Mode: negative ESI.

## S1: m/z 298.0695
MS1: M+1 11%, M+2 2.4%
strong (>30%): 78.9580 [O3P-] 298.0695 [C9H17NO8P- precursor]
medium (5-30%): 96.9686 [H2O4P-]
Best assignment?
Ion formula C9H17NO8P-; adduct and structure open. Likely class: Carboxylic acids and derivatives. It comes off at 665 s. CE 30.

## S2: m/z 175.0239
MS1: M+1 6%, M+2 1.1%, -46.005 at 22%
strong (>30%): 157.0133 [C6H5O5- (H2O lost)]
medium (5-30%): 69.0335 [C4H5O-] 87.0441 [C4H7O2- (C2O4 lost)] 113.0233 [C5H5O3- (CH2O3 lost)] 131.0340 [C5H7O4- (CO2 lost)] 132.0848 154.9464 156.9261 156.9434 175.0239 [C6H7O6- precursor]
weak (<5%): 156.9507
Identity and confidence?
Tentative: Tricarballylic acid (C6H8O6, [M-H]-), O=C(O)CC(CC(=O)O)C(=O)O, or a close isomer. It comes off at 666 s. CE 30.

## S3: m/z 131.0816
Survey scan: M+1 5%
strong (>30%): 131.0816 [C5H11N2O2- precursor]
medium (5-30%): 88.0393 [C3H6NO2- (C2H5N lost)]
weak (<5%): 71.0127 [C3H3O2- (C2H8N2 lost)] 74.0236 [C2H4NO2- (C3H7N lost)] 83.0603 [C4H7N2- (CH4O2 lost)] 85.0762 [C4H9N2- (CH2O2 lost)] 87.0441 [C4H7O2- (CH4N2 lost)] 113.0709 [C5H9N2O- (H2O lost)] 115.0027
What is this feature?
Ion formula C5H11N2O2-; adduct and structure open. It comes off at 666 s. CE 30.

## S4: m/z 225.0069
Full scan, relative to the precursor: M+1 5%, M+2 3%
strong (>30%): 225.0069 [C6H9O7S- precursor]
medium (5-30%): 80.9641 [HO3S-] 96.9685 99.0441 [C5H7O2-] 143.0340 [C6H7O4- (H2O3S lost)]
weak (<5%): 78.9579
Best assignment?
Ion formula C6H9O7S-; adduct and structure open. It comes off at 673 s. CE 30.

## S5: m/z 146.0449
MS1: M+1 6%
strong (>30%): 102.0551 [C4H8NO2- (CO2 lost)] 128.0343 [C5H6NO3- (H2O lost)] 146.0450 [C5H8NO4- precursor]
medium (5-30%): 59.0127 [C2H3O2- acetate or sugar cross-ring ion]
Identity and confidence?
C5H9NO4, seen as [M-H]-; assigned to glutamic acid, NC(CCC(=O)O)C(=O)O. Likely class: Carboxylic acids and derivatives. It comes off at 676 s. CE 30.
Candidates for C5H9NO4 [M-H]-, with the chance of each: glutamic acid, NC(CCC(=O)O)C(=O)O 0.95; none of these 0.05

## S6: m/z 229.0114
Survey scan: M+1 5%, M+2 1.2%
strong (>30%): 78.9579 [O3P-] 96.9686 [H2O4P-] 211.0008 [C5H8O7P- (H2O lost)]
medium (5-30%): 138.9792 [C2H4O5P- (C3H6O3 lost)] 229.0114 [C5H10O8P- precursor]
Identity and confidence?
Ion formula C5H10O8P-; adduct and structure open. It comes off at 681 s. CE 30.

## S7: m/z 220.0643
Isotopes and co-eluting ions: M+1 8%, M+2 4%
strong (>30%): 99.0441 [C5H7O2-] 143.0341 [C6H7O4- (C2H7NS lost)]
medium (5-30%): 76.0215 [C2H6NS-]
weak (<5%): 59.0127 [C2H3O2-]
Identity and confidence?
C8H14NO4S-; most likely C8H15NO4S as [M-H]-. No structure assigned. It comes off at 686 s. CE 30.

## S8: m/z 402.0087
strong (>30%): 78.9580 [O3P- metaphosphate] 158.9245
medium (5-30%): 96.9686 [H2O4P- dihydrogen phosphate] 110.0350 [C4H4N3O-] 161.0445 272.9573 304.0336 [C9H11N3O7P- (H3PO4 lost)] 383.9994 [C9H12N3O10P2- (H2O lost)] 402.0104 [C9H14N3O11P2- precursor]
weak (<5%): 66.0087 242.1142
What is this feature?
C9H15N3O11P2, seen as [M-H]-. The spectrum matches Cytidine 5'-diphosphate, N=c1ccn(C2OC(COP(=O)(O)OP(=O)(O)O)C(O)C2O)c(O)n1 (MSI level 2). Stereochemistry is not determined. It comes off at 698 s. CE 30.

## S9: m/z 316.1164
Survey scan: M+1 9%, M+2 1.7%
strong (>30%): 59.0127 [C2H3O2-] 242.0796 [C7H17NO6P- (C3H6O2 lost)]
medium (5-30%): 152.9949 [C3H6O5P- glycerophosphate minus water] 168.0423 [C4H11NO4P-] 297.8686
weak (<5%): 279.8574
What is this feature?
C8H20NO6P, seen as [M+CH3COO]-; assigned to Glycero-3-phosphocholine, C[N+](C)(C)CCOP(=O)([O-])OCC(O)CO. Likely class: Glycerophospholipids. It comes off at 700 s. CE 30.
Candidates for C8H20NO6P [M+CH3COO]-, with the chance of each: Glycero-3-phosphocholine, C[N+](C)(C)CCOP(=O)([O-])OCC(O)CO 0.96; none of these 0.04

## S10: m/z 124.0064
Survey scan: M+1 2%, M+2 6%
strong (>30%): 124.0064 [C2H6NO3S- precursor]
medium (5-30%): 79.9563
weak (<5%): 64.9691 [HO2S- (C2H5NO lost)]
Identity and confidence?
Taurine, NCCS(=O)(=O)O or a close isomer (C2H7NO3S, [M-H]-). It comes off at 712 s. CE 30.
Candidates for C2H7NO3S [M-H]-, with the chance of each: Taurine, NCCS(=O)(=O)O 0.48; none of these 0.52

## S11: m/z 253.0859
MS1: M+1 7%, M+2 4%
strong (>30%): 192.0693 [C7H14NO3S- (CH3NO2 lost)] 234.9129 253.0861 [C8H17N2O5S- precursor]
medium (5-30%): 79.9563
weak (<5%): 78.9579 80.9641 [HO3S-] 96.9685 106.9797 [C2H3O3S-] 108.9954 [C2H5O3S-] 124.0064 [C2H6NO3S-] 209.0959 [C7H17N2O3S- (CO2 lost)] 216.9021 236.0594 [C8H14NO5S- (NH3 lost)]
Identity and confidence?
C8H17N2O5S-; most likely C8H18N2O5S as [M-H]-. No structure assigned. Likely class: Carboxylic acids and derivatives. It comes off at 749 s. CE 30.
Candidates for C8H18N2O5S [M-H]-, with the chance of each: NC(CCCCNCCS(=O)(=O)O)C(=O)O (in silico) 0.20; NCCCCC(NCCS(=O)(=O)O)C(=O)O (in silico) 0.03; none of these 0.77

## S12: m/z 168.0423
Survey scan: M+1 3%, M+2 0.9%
strong (>30%): 78.9579 [O3P- (C4H11NO lost)]
medium (5-30%): 168.0423 [C4H11NO4P- precursor]
Identity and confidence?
C4H11NO4P-; most likely C4H12NO4P as [M-H]-. No structure assigned. Likely class: Organic phosphoric acids and derivatives. It comes off at 856 s. CE 30.
Candidates for C4H12NO4P [M-H]-, with the chance of each: Demanyl phosphate, CN(C)CCOP(=O)(O)O 0.41; (2-amino-2-methylpropyl) dihydrogen phosphate, CC(C)(N)COP(=O)(O)O 0.04; none of these 0.55

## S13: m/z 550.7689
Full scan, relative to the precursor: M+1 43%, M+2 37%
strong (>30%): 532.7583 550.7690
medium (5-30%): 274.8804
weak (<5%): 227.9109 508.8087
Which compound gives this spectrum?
Unknown. It comes off at 998 s. CE 30.

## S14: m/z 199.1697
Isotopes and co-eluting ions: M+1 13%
strong (>30%): 199.1697 [C12H23O2- precursor]
weak (<5%): 61.9872 103.9753 155.1068 [C9H15O2- (C3H8 lost)] 155.1433 [C10H19O- (C2H4O lost)]
Identity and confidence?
Ion formula C12H23O2-; adduct and structure open. It comes off at 1314 s. CE 30.

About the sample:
Organism or sample type: Mus musculus
MS platform: Thermo Q Exactive HF-X Orbitrap
Preparation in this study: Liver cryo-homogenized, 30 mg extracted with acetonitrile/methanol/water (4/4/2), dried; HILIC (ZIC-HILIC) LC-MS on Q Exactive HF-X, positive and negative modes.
Run details: treatment: fasting 18 h; extract: acetonitrile/methanol/water 4/4/2; material: Liver; genotype: hepatic Pptc7 knockout; method: HILIC negative mode
Title: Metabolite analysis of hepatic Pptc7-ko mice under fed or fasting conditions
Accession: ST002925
